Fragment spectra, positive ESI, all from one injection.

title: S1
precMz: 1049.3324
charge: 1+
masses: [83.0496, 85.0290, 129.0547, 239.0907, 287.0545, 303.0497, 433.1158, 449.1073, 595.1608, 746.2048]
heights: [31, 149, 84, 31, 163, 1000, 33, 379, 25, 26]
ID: Ion formula C45H61O28+; adduct and structure open. Retention time: 1.9 min.
Fragment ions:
- 449.1073 C21H21O11+
- 303.0497 C15H11O7+
- 287.0545 C15H11O6+
- 129.0547 C6H9O3+
- 85.0290 C4H5O2+

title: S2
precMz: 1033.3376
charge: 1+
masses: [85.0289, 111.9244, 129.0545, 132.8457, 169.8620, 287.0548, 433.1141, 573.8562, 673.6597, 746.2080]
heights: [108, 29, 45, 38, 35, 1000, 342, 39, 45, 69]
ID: C45H61O27+; most likely C45H60O27 as [M+H]+. No structure assigned. Retention time: 2.0 min.
Fragment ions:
- 433.1141 C21H21O10+
- 287.0548 C15H11O6+
- 129.0545 C6H9O3+
- 85.0289 C4H5O2+

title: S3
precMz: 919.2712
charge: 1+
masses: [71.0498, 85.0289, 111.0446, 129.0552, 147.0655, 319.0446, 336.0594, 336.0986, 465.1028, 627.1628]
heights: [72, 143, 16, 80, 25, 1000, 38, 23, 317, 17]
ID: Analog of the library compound (COc1c(OC2OC(C)C(O)C(O)C2O)cc2oc(-c3ccc(O)cc3)c(OC3OC(COC4OC(C)C(O)C(O)C4O)C(O)C(O)C3OC3OC(C)C(O)C(O)C3O)c(=O)c2c1O); mass difference +1.9793, +O -CH2. Formula C39H50O25, [M+H]+. The scaffold is a hypothesis. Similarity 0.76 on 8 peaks. Retention time: 3.5 min.
Fragment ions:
- 465.1028 C21H21O12+
- 319.0446 C15H11O8+
- 147.0655 C6H11O4+
- 129.0552 C6H9O3+
- 85.0289 C4H5O2+
- 71.0498 C4H7O+

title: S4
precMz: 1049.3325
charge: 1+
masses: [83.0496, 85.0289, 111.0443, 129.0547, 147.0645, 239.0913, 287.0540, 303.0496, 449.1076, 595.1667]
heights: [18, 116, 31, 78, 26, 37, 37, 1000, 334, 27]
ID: Ion formula C45H61O28+; adduct and structure open. Retention time: 3.6 min.
Fragment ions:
- 449.1076 C21H21O11+
- 303.0496 C15H11O7+
- 129.0547 C6H9O3+
- 85.0289 C4H5O2+

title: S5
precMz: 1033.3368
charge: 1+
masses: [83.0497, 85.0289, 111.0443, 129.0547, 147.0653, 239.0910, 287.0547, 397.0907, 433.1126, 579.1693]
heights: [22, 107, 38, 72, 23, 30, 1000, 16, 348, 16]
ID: Ion formula C45H61O27+; adduct and structure open. Retention time: 3.7 min.
Fragment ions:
- 433.1126 C21H21O10+
- 287.0547 C15H11O6+
- 129.0547 C6H9O3+
- 85.0289 C4H5O2+

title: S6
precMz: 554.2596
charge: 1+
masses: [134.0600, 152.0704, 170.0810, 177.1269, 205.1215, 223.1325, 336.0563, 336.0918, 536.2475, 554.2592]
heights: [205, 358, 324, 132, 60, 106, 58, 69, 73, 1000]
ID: Level 4: C27H40NO11+. Retention time: 3.8 min.
Fragment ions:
- 554.2592 C27H40NO11+ (precursor)
- 536.2475 C27H38NO10+
- 336.0918 C12H18NO10+
- 336.0563 C11H14NO11+
- 223.1325 C13H19O3+
- 205.1215 C13H17O2+
- 177.1269 C12H17O+
- 170.0810 C8H12NO3+
- 152.0704 C8H10NO2+
- 134.0600 C8H8NO+

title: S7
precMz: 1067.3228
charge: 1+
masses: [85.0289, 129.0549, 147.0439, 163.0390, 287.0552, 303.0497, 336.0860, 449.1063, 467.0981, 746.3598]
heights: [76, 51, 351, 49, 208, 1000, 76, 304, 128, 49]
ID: Ion formula C48H59O27+; adduct and structure open. Another ion of the same compound would help confirm this. Retention time: 3.8 min.
Fragment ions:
- 467.0981 C24H19O10+
- 449.1063 C21H21O11+
- 303.0497 C15H11O7+
- 287.0552 C15H11O6+
- 163.0390 C9H7O3+
- 147.0439 C9H7O2+
- 129.0549 C6H9O3+
- 85.0289 C4H5O2+

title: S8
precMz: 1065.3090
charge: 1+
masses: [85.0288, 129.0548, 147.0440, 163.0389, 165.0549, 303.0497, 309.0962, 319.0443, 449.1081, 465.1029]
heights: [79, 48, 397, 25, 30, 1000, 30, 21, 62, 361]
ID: Ion formula C48H57O27+; adduct and structure open. Likely class: Flavonoids. Retention time: 4.0 min.
Fragment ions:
- 465.1029 C21H21O12+
- 449.1081 C21H21O11+
- 303.0497 C15H11O7+
- 147.0440 C9H7O2+
- 129.0548 C6H9O3+
- 85.0288 C4H5O2+

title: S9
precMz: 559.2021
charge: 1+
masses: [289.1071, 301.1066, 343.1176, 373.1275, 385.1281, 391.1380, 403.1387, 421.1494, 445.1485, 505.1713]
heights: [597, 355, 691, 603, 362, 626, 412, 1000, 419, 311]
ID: C25H35O14+; most likely C25H34O14 as [M+H]+. No structure assigned. Retention time: 4.0 min.
Fragment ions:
- 505.1713 C25H29O11+
- 445.1485 C23H25O9+
- 421.1494 C21H25O9+
- 391.1380 C20H23O8+
- 301.1066 C17H17O5+
- 289.1071 C16H17O5+

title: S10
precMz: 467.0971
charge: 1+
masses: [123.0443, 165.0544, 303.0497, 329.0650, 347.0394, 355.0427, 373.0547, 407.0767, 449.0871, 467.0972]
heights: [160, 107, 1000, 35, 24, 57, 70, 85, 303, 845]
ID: Ion formula C24H19O10+; adduct and structure open. Likely class: Diarylheptanoids. Retention time: 4.0 min.
Fragment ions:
- 467.0972 C24H19O10+ (precursor)
- 449.0871 C24H17O9+
- 407.0767 C22H15O8+
- 373.0547 C18H13O9+
- 303.0497 C15H11O7+
- 165.0544 C9H9O3+
- 123.0443 C7H7O2+

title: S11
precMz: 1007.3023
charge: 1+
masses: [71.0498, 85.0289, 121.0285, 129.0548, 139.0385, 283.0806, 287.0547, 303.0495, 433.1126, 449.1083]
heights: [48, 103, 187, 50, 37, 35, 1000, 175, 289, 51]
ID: Ion formula C46H55O25+; adduct and structure open. Likely class: Flavonoids. Retention time: 4.2 min.
Fragment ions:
- 449.1083 C21H21O11+
- 433.1126 C21H21O10+
- 303.0495 C15H11O7+
- 287.0547 C15H11O6+
- 129.0548 C6H9O3+
- 121.0285 C7H5O2+
- 85.0289 C4H5O2+
- 71.0498 C4H7O+

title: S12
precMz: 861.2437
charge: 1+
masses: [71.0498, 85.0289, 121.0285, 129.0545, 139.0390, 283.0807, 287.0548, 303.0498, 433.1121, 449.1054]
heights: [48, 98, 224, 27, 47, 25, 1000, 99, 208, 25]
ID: Level 3: related to the [M+H]+ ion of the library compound, CC1OC(OCC2OC(Oc3c(-c4ccc(O)cc4)oc4cc(OC5OC(C)C(O)C(O)C5O)cc(O)c4c3=O)C(O)C(O)C2OC(=O)C=Cc2ccc(O)cc2)C(O)C(O)C1O, with -C2H2 (-26.0157 Da). Likely C40H44O21, observed as [M+H]+. Likely change: C2H2 fewer. The link is tentative. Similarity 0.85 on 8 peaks. Retention time: 4.2 min.
Fragment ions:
- 433.1121 C21H21O10+
- 287.0548 C15H11O6+
- 283.0807 C13H15O7+
- 139.0390 C7H7O3+
- 129.0545 C6H9O3+
- 121.0285 C7H5O2+
- 85.0289 C4H5O2+
- 71.0498 C4H7O+

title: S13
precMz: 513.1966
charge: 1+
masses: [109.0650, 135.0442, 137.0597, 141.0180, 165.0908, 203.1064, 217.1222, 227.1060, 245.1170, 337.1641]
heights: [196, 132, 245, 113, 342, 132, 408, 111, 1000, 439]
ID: Ion formula C24H33O12+; adduct and structure open. Retention time: 4.2 min.
Fragment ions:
- 337.1641 C18H25O6+
- 245.1170 C15H17O3+
- 227.1060 C15H15O2+
- 217.1222 C14H17O2+
- 203.1064 C13H15O2+
- 165.0908 C10H13O2+
- 141.0180 C6H5O4+
- 137.0597 C8H9O2+
- 135.0442 C8H7O2+
- 109.0650 C7H9O+

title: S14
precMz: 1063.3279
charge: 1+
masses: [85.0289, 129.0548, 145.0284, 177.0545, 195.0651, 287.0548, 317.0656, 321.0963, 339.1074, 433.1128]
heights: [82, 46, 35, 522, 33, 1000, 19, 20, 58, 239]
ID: Ion formula C49H59O26+; adduct and structure open. Retention time: 4.2 min.
Fragment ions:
- 433.1128 C21H21O10+
- 339.1074 C16H19O8+
- 287.0548 C15H11O6+
- 177.0545 C10H9O3+
- 129.0548 C6H9O3+
- 85.0289 C4H5O2+

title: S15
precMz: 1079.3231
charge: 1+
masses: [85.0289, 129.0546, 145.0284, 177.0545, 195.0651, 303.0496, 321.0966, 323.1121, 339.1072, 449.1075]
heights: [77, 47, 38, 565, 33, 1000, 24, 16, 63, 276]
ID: Ion formula C49H59O27+; adduct and structure open. Retention time: 4.3 min.
Fragment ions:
- 449.1075 C21H21O11+
- 339.1072 C16H19O8+
- 303.0496 C15H11O7+
- 177.0545 C10H9O3+
- 129.0546 C6H9O3+
- 85.0289 C4H5O2+

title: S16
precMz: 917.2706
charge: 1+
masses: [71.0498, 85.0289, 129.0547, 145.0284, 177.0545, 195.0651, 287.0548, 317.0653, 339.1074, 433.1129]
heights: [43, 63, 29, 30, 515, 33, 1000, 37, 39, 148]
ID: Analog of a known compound (CC1OC(OCC2OC(Oc3c(-c4ccc(O)cc4)oc4cc(OC5OC(C)C(O)C(O)C5O)cc(O)c4c3=O)C(O)C(O)C2OC(=O)C=Cc2ccc(O)cc2)C(O)C(O)C1O); mass difference +30.0106, +CH2O. That gives C43H48O22 ([M+H]+). Treat the relationship as a lead only. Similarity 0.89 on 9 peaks. Retention time: 4.4 min.
Fragment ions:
- 433.1129 C21H21O10+
- 339.1074 C16H19O8+
- 317.0653 C16H13O7+
- 287.0548 C15H11O6+
- 195.0651 C10H11O4+
- 177.0545 C10H9O3+
- 129.0547 C6H9O3+
- 85.0289 C4H5O2+
- 71.0498 C4H7O+

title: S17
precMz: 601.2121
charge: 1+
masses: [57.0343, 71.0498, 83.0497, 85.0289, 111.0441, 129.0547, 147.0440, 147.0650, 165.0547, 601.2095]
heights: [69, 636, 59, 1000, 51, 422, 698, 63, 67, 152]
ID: Ion formula C27H37O15+; adduct and structure open. Retention time: 4.4 min.
Fragment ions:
- 601.2095 C27H37O15+ (precursor)
- 165.0547 C9H9O3+
- 147.0650 C6H11O4+
- 147.0440 C9H7O2+
- 129.0547 C6H9O3+
- 111.0441 C6H7O2+
- 85.0289 C4H5O2+
- 83.0497 C5H7O+
- 71.0498 C4H7O+
- 57.0343 C3H5O+

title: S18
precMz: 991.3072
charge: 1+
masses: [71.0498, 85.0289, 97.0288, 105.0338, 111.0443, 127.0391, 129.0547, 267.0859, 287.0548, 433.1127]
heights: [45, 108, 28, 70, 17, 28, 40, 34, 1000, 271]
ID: Ion formula C46H55O24+; adduct and structure open. Retention time: 4.5 min.
Fragment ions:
- 433.1127 C21H21O10+
- 287.0548 C15H11O6+
- 129.0547 C6H9O3+
- 105.0338 C7H5O+
- 85.0289 C4H5O2+
- 71.0498 C4H7O+

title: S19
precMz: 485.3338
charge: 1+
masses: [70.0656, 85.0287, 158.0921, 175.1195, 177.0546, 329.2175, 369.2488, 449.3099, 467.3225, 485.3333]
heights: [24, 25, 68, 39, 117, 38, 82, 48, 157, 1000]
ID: C24H45N4O6+; most likely C24H44N4O6 as [M+H]+. No structure assigned. Retention time: 4.7 min.
Fragment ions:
- 485.3333 C24H45N4O6+ (precursor)
- 467.3225 C24H43N4O5+
- 369.2488 C18H33N4O4+
- 329.2175 C15H29N4O4+
- 177.0546 C10H9O3+
- 175.1195 C6H15N4O2+
- 158.0921 C6H12N3O2+
- 85.0287 C4H5O2+
- 70.0656 C4H8N+

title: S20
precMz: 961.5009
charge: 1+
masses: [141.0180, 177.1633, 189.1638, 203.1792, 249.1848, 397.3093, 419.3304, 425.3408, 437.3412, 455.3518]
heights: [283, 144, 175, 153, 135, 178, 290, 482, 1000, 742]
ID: C47H77O20+; most likely C47H76O20 as [M+H]+. No structure assigned. Retention time: 4.8 min.
Fragment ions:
- 455.3518 C30H47O3+
- 437.3412 C30H45O2+
- 425.3408 C29H45O2+
- 419.3304 C30H43O+
- 397.3093 C27H41O2+
- 249.1848 C16H25O2+
- 203.1792 C15H23+
- 189.1638 C14H21+
- 177.1633 C13H21+
- 141.0180 C6H5O4+

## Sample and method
Organism: Sesbania emerus
Instrument: Orbitrap Fusion
Setting: botanical garden, adult live plants
Title: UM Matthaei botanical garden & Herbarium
